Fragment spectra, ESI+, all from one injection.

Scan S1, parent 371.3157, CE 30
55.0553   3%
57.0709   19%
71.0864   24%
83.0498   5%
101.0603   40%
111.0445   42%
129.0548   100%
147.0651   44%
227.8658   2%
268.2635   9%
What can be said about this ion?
C22H42O4, seen as [M+H]+. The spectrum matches Di(2-ethylhexyl) adipate, C(CCCC(=O)OCC(CC)CCCC)C(=O)OCC(CC)CCCC (MSI level 2). Belongs to Lipids and lipid-like molecules / Fatty Acyls. It comes off at 251 s.
Peak assignments: 147.0651: C6H11O4+; 129.0548: C6H9O3+; 111.0445: C6H7O2+; 101.0603: C5H9O2+; 83.0498: C5H7O+; 71.0864: C5H11+; 57.0709: C4H9+; 55.0553: C4H7+

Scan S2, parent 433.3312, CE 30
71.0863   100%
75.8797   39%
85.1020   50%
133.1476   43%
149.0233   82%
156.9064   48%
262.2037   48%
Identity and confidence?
Ion formula C27H45O4+; adduct and structure open. Class: Benzene and substituted derivatives. Estimated probability 0.98. It comes off at 251 s.
Possible structures for C27H44O4 [M+H]+ (probability): CC(C)CCCCCCCOC(=O)c1ccccc1C(=O)OCCCCCCC(C)C: 16%; 2-O-decyl 1-O-nonyl benzene-1,2-dicarboxylate, CCCCCCCCCCOC(=O)c1ccccc1C(=O)OCCCCCCCCC: 11%; CCCCC(CC)COC(=O)c1ccccc1C(=O)OCCCCCCCCC(C)C: 11%; 2-O-(8-methylnonyl) 1-O-nonyl benzene-1,2-dicarboxylate, CCCCCCCCCOC(=O)c1ccccc1C(=O)OCCCCCCCC(C)C: 6%; CC(C)CCCCCCCCOC(=O)c1ccccc1C(=O)OCCCCCC(C)C: 6%; other: 50%
Peak assignments: 149.0233: C8H5O3+; 85.1020: C6H13+; 71.0863: C5H11+

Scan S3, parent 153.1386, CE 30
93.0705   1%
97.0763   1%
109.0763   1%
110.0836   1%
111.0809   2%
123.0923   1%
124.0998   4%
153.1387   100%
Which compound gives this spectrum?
Ion formula C9H17N2+; adduct and structure open. Estimated probability 0.97. It comes off at 252 s.
Peak assignments: 153.1387: C9H17N2+ precursor; 123.0923: C7H11N2+ loss of C2H6; 109.0763: C6H9N2+ loss of C3H8; 97.0763: C5H9N2+ loss of C4H8; 93.0705: C7H9+ loss of C2H8N2

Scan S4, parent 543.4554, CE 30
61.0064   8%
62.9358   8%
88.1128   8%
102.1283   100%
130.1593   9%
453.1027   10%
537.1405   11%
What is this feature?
Ion formula C27H63N2O8+; adduct and structure open. Another ion of the same compound would help confirm this. Estimated probability 0.94. It comes off at 253 s.
Peak assignments: 130.1593: C8H20N+; 102.1283: C6H16N+; 88.1128: C5H14N+

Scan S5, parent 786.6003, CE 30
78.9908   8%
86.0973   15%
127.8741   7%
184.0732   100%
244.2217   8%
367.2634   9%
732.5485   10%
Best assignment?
phosphatidylcholine; PC 36:2; C44H84NO8P; [M+H]+. Only the total of carbons and double bonds is known. It comes off at 254 s.
Peak assignments: 184.0732: C9H12O4+•; 86.0973: C5H12N+

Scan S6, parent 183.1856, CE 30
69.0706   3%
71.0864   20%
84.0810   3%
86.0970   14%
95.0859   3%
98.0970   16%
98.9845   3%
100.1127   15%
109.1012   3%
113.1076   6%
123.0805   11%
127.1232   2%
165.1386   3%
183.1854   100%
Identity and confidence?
Ion formula C11H23N2+; adduct and structure open. Estimated probability 0.95. It comes off at 255 s.
Possible structures for C11H22N2 [M+H]+ (probability): N,N'-dipentylmethanediimine, CCCCCN=C=NCCCCC: 10%; other: 90%
Peak assignments: 183.1854: C11H23N2+ precursor; 127.1232: C7H15N2+ loss of C4H8; 113.1076: C6H13N2+ loss of C5H10; 109.1012: C8H13+ loss of C3H10N2; 100.1127: C6H14N+ loss of C5H9N; 98.0970: C6H12N+ loss of C5H11N; 95.0859: C7H11+ loss of C4H12N2; 86.0970: C5H12N+ loss of C6H11N; 84.0810: C5H10N+ loss of C6H13N; 71.0864: C5H11+ loss of C6H12N2; 69.0706: C5H9+ loss of C6H14N2

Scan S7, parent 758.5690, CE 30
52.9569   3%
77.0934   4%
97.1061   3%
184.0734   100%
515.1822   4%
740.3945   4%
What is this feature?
PC 34:2, C42H80NO8P, [M+H]+; phosphatidylcholine by its class-specific fragments. It comes off at 255 s.
Peak assignments: 184.0734: C5H15NO4P+

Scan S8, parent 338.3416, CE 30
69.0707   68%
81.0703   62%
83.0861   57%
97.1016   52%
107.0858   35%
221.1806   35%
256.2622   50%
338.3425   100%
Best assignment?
Ion formula C22H44NO+; adduct and structure open. Estimated probability 0.99. It comes off at 256 s.
Peak assignments: 338.3425: C22H44NO+ precursor; 107.0858: C8H11+; 97.1016: C7H13+; 83.0861: C6H11+; 81.0703: C6H9+; 69.0707: C5H9+

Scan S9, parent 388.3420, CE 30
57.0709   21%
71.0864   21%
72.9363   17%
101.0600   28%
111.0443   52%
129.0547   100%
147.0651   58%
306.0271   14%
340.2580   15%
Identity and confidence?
Best structure, with high confidence: Di(2-ethylhexyl) adipate, CCCCC(CC)COC(=O)CCCCC(=O)OCC(CC)CCCC (C22H42O4, [M+NH4]+). Class: Fatty Acyls. Estimated probability 0.92. It comes off at 256 s.
Possible structures for C22H42O4 [M+NH4]+ (probability): Di(2-ethylhexyl) adipate, CCCCC(CC)COC(=O)CCCCC(=O)OCC(CC)CCCC: 92%; other: 8%
Peak assignments: 147.0651: C6H11O4+; 129.0547: C6H9O3+; 111.0443: C6H7O2+; 101.0600: C5H9O2+; 71.0864: C5H11+; 57.0709: C4H9+

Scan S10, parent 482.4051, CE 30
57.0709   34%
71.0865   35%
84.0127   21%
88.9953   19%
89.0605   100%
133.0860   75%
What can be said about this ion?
Likely formula C25H52O7 ([M+NH4]+, ion C25H56NO7+). Class: Organooxygen compounds. Estimated probability 0.93. It comes off at 256 s.
Possible structures for C25H52O7 [M+NH4]+ (probability): CCCCCCCCCCCCCOCCOCCOCCOCCOCCOCCO: 30%; CC(C)CCCCCCCCCCOCCOCCOCCOCCOCCOCCO: 11%; other: 59%
Peak assignments: 71.0865: C5H11+; 57.0709: C4H9+

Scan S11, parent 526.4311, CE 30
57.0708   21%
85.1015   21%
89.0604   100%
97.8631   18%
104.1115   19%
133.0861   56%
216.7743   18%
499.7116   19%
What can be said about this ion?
Likely formula C27H56O8 ([M+NH4]+, ion C27H60NO8+). Class: Organooxygen compounds. Estimated probability 0.92. It comes off at 259 s.
Possible structures for C27H56O8 [M+NH4]+ (probability): CCCCCCCCCCCCCOCCOCCOCCOCCOCCOCCOCCO: 60%; CC(C)CCCCCCCCCCOCCOCCOCCOCCOCCOCCOCCO: 4%; other: 36%
Peak assignments: 85.1015: C6H13+; 57.0708: C4H9+

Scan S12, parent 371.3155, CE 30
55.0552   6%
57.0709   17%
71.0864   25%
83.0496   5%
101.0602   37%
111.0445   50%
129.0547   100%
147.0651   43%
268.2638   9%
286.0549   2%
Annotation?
Di(2-ethylhexyl) adipate, C22H42O4, [M+H]+, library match (level 2). SMILES CCCCC(CC)COC(=O)CCCCC(=O)OCC(CC)CCCC. (Fatty Acyls). It comes off at 260 s.
Peak assignments: 147.0651: C6H11O4+; 129.0547: C6H9O3+; 111.0445: C6H7O2+; 101.0602: C5H9O2+; 83.0496: C5H7O+; 71.0864: C5H11+; 57.0709: C4H9+; 55.0552: C4H7+

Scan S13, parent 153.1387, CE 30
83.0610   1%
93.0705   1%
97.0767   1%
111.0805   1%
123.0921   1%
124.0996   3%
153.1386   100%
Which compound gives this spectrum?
Ion formula C9H17N2+; adduct and structure open. Estimated probability 0.97. It comes off at 261 s.
Peak assignments: 153.1386: C9H17N2+ precursor; 123.0921: C7H11N2+ loss of C2H6; 97.0767: C5H9N2+ loss of C4H8; 93.0705: C7H9+ loss of C2H8N2; 83.0610: C4H7N2+ loss of C5H10

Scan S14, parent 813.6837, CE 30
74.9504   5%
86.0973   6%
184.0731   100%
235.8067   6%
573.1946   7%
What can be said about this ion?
sphingomyelin; SM 42:2;O2; C47H93N2O6P; [M+H]+. Only the total of carbons and double bonds is known. It comes off at 263 s.
Peak assignments: 86.0973: C5H12N+

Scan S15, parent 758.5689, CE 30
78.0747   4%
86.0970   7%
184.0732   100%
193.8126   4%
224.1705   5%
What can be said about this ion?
Level 3: PC 34:2 | C42H80NO8P | [M+H]+. It comes off at 264 s.
Peak assignments: 184.0732: C5H15NO4P+; 86.0970: C5H12N+

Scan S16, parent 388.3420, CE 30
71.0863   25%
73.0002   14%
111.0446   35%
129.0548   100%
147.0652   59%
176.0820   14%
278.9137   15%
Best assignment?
Best structure, with high confidence: Di(2-ethylhexyl) adipate, CCCCC(CC)COC(=O)CCCCC(=O)OCC(CC)CCCC (C22H42O4, [M+NH4]+). Class: Fatty Acyls. Estimated probability 0.90. It comes off at 265 s.
Possible structures for C22H42O4 [M+NH4]+ (probability): Di(2-ethylhexyl) adipate, CCCCC(CC)COC(=O)CCCCC(=O)OCC(CC)CCCC: 90%; other: 10%
Peak assignments: 147.0652: C6H11O4+; 129.0548: C6H9O3+; 111.0446: C6H7O2+; 71.0863: C5H11+

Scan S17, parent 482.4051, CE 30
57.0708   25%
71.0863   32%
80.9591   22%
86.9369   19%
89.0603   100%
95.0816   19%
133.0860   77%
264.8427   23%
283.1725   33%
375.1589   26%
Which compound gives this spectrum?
Likely formula C25H52O7 ([M+NH4]+, ion C25H56NO7+). Class: Organooxygen compounds. Estimated probability 0.94. It comes off at 265 s.
Possible structures for C25H52O7 [M+NH4]+ (probability): CCCCCCCCCCCCCOCCOCCOCCOCCOCCOCCO: 30%; other: 70%
Peak assignments: 71.0863: C5H11+; 57.0708: C4H9+

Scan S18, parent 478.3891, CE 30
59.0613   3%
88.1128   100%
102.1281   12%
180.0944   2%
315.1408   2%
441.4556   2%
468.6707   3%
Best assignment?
Ion formula C29H52NO4+; adduct and structure open. Estimated probability 0.97. It comes off at 267 s.
Peak assignments: 102.1281: C6H16N+; 88.1128: C5H14N+

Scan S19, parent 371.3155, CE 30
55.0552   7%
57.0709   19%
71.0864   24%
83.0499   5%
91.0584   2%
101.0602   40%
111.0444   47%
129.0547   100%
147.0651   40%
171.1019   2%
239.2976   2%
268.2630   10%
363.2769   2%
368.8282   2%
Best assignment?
C22H42O4, seen as [M+H]+. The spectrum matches Di(2-ethylhexyl) adipate, C(=O)(CCCCC(=O)OCC(CC)CCCC)OCC(CC)CCCC (MSI level 2). (Lipids and lipid-like molecules / Fatty Acyls). It comes off at 269 s.
Peak assignments: 147.0651: C6H11O4+; 129.0547: C6H9O3+; 111.0444: C6H7O2+; 101.0602: C5H9O2+; 83.0499: C5H7O+; 71.0864: C5H11+; 57.0709: C4H9+; 55.0552: C4H7+

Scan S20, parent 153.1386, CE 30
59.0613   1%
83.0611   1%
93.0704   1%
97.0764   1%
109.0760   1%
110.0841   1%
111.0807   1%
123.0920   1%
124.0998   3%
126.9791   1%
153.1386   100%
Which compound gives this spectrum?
Ion formula C9H17N2+; adduct and structure open. Estimated probability 0.97. It comes off at 271 s.
Peak assignments: 153.1386: C9H17N2+ precursor; 123.0920: C7H11N2+ loss of C2H6; 109.0760: C6H9N2+ loss of C3H8; 97.0764: C5H9N2+ loss of C4H8; 93.0704: C7H9+ loss of C2H8N2; 83.0611: C4H7N2+ loss of C5H10; 59.0613: C2H7N2+ loss of C7H10

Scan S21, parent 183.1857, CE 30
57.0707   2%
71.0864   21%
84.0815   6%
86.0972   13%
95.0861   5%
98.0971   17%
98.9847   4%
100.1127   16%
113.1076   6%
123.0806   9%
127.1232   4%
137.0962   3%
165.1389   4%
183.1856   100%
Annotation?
Ion formula C11H23N2+; adduct and structure open. Estimated probability 0.95. It comes off at 273 s.
Possible structures for C11H22N2 [M+H]+ (probability): N,N'-dipentylmethanediimine, CCCCCN=C=NCCCCC: 10%; other: 90%
Peak assignments: 183.1856: C11H23N2+ precursor; 127.1232: C7H15N2+ loss of C4H8; 113.1076: C6H13N2+ loss of C5H10; 100.1127: C6H14N+ loss of C5H9N; 98.0971: C6H12N+ loss of C5H11N; 95.0861: C7H11+ loss of C4H12N2; 86.0972: C5H12N+ loss of C6H11N; 84.0815: C5H10N+ loss of C6H13N; 71.0864: C5H11+ loss of C6H12N2; 57.0707: C4H9+ loss of C7H14N2

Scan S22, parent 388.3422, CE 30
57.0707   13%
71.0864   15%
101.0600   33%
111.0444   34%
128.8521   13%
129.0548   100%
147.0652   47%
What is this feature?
Best structure, with high confidence: Di(2-ethylhexyl) adipate, CCCCC(CC)COC(=O)CCCCC(=O)OCC(CC)CCCC (C22H42O4, [M+NH4]+). Class: Fatty Acyls. Estimated probability 0.93. It comes off at 275 s.
Possible structures for C22H42O4 [M+NH4]+ (probability): Di(2-ethylhexyl) adipate, CCCCC(CC)COC(=O)CCCCC(=O)OCC(CC)CCCC: 93%; other: 7%
Peak assignments: 147.0652: C6H11O4+; 129.0548: C6H9O3+; 111.0444: C6H7O2+; 101.0600: C5H9O2+; 71.0864: C5H11+; 57.0707: C4H9+

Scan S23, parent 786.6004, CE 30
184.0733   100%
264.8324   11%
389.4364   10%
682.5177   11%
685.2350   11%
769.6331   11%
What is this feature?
phosphatidylcholine; PC 36:2; C44H84NO8P; [M+H]+. It comes off at 275 s.
Peak assignments: 682.5177: C39H73NO6P+ loss of C5H12O2; 184.0733: C5H15NO4P+

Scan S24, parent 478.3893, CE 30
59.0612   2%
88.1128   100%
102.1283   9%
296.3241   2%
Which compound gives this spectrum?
Ion formula C29H52NO4+; adduct and structure open. Estimated probability 0.97. It comes off at 276 s.
Peak assignments: 102.1283: C6H16N+; 88.1128: C5H14N+

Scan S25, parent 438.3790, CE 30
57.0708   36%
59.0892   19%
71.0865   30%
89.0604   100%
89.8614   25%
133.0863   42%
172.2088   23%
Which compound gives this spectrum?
Likely formula C23H48O6 ([M+NH4]+, ion C23H52NO6+). Class: Organooxygen compounds. Estimated probability 0.93. It comes off at 277 s.
Possible structures for C23H48O6 [M+NH4]+ (probability): 2-[2-[2-[2-(2-tridecoxyethoxy)ethoxy]ethoxy]ethoxy]ethanol, CCCCCCCCCCCCCOCCOCCOCCOCCOCCO: 28%; other: 72%
Peak assignments: 71.0865: C5H11+; 57.0708: C4H9+

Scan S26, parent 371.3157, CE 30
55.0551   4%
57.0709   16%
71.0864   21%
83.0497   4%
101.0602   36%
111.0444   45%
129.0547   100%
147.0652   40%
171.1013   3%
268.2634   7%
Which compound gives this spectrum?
C22H42O4, seen as [M+H]+. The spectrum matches Di(2-ethylhexyl) adipate, CCCCC(CC)COC(=O)CCCCC(=O)OCC(CC)CCCC (MSI level 2). Class: Lipids and lipid-like molecules / Fatty Acyls. It comes off at 278 s.
Peak assignments: 147.0652: C6H11O4+; 129.0547: C6H9O3+; 111.0444: C6H7O2+; 101.0602: C5H9O2+; 83.0497: C5H7O+; 71.0864: C5H11+; 57.0709: C4H9+; 55.0551: C4H7+

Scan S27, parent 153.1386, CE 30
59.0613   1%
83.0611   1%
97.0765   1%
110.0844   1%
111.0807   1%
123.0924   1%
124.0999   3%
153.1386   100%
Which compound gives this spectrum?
Ion formula C9H17N2+; adduct and structure open. Estimated probability 0.97. It comes off at 280 s.
Peak assignments: 153.1386: C9H17N2+ precursor; 123.0924: C7H11N2+ loss of C2H6; 97.0765: C5H9N2+ loss of C4H8; 83.0611: C4H7N2+ loss of C5H10; 59.0613: C2H7N2+ loss of C7H10

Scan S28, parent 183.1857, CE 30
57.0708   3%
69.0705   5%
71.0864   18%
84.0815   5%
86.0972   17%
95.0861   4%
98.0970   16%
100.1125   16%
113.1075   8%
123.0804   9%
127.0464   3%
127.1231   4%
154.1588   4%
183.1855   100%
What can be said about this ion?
Ion formula C11H23N2+; adduct and structure open. Estimated probability 0.95. It comes off at 282 s.
Possible structures for C11H22N2 [M+H]+ (probability): N,N'-dipentylmethanediimine, CCCCCN=C=NCCCCC: 10%; other: 90%
Peak assignments: 183.1855: C11H23N2+ precursor; 154.1588: C10H20N+ loss of CH3N; 127.1231: C7H15N2+ loss of C4H8; 113.1075: C6H13N2+ loss of C5H10; 100.1125: C6H14N+ loss of C5H9N; 98.0970: C6H12N+ loss of C5H11N; 95.0861: C7H11+ loss of C4H12N2; 86.0972: C5H12N+ loss of C6H11N; 84.0815: C5H10N+ loss of C6H13N; 71.0864: C5H11+ loss of C6H12N2; 69.0705: C5H9+ loss of C6H14N2; 57.0708: C4H9+ loss of C7H14N2

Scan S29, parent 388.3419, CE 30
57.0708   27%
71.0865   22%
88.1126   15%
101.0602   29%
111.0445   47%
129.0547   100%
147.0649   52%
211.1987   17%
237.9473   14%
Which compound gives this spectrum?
Best structure, with high confidence: Di(2-ethylhexyl) adipate, CCCCC(CC)COC(=O)CCCCC(=O)OCC(CC)CCCC (C22H42O4, [M+NH4]+). Class: Fatty Acyls. Estimated probability 0.91. It comes off at 284 s.
Possible structures for C22H42O4 [M+NH4]+ (probability): Di(2-ethylhexyl) adipate, CCCCC(CC)COC(=O)CCCCC(=O)OCC(CC)CCCC: 91%; other: 9%
Peak assignments: 147.0649: C6H11O4+; 129.0547: C6H9O3+; 111.0445: C6H7O2+; 101.0602: C5H9O2+; 71.0865: C5H11+; 57.0708: C4H9+

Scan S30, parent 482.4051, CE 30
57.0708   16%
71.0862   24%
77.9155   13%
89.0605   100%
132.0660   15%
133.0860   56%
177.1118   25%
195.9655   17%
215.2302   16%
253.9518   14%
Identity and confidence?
Likely formula C25H52O7 ([M+NH4]+, ion C25H56NO7+). Class: Organooxygen compounds. Estimated probability 0.94. It comes off at 284 s.
Possible structures for C25H52O7 [M+NH4]+ (probability): CCCCCCCCCCCCCOCCOCCOCCOCCOCCOCCO: 30%; other: 70%
Peak assignments: 71.0862: C5H11+; 57.0708: C4H9+

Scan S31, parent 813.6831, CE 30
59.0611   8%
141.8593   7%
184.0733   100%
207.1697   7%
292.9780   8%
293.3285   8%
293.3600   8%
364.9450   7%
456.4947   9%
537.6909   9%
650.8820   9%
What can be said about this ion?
Level 3: SM 42:2;O2 | C47H93N2O6P | [M+H]+. Only the total of carbons and double bonds is known. It comes off at 284 s.
Peak assignments: 184.0733: C5H15NO4P+; 59.0611: C2H7N2+

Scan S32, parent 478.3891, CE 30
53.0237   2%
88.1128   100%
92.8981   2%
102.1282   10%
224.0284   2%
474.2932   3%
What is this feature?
Ion formula C29H52NO4+; adduct and structure open. Estimated probability 0.97. It comes off at 285 s.
Peak assignments: 102.1282: C6H16N+; 88.1128: C5H14N+

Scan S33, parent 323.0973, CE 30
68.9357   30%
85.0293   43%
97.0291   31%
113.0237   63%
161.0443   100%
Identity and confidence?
Ion formula C12H19O10+; adduct and structure open. Estimated probability 0.91. It comes off at 285 s.
Peak assignments: 161.0443: C6H9O5+ loss of C6H10O5; 113.0237: C5H5O3+; 97.0291: C5H5O2+; 85.0293: C4H5O2+

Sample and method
Organism: Homo sapiens
Instrument: Thermo Q Exactive Orbitrap
Method: reversed-phase C18, positive mode
Clinical group: maple syrup urine disease
Material: whole blood
Extract: methanol
Sample: sample source: Whole blood; disease state: MSUD
Study: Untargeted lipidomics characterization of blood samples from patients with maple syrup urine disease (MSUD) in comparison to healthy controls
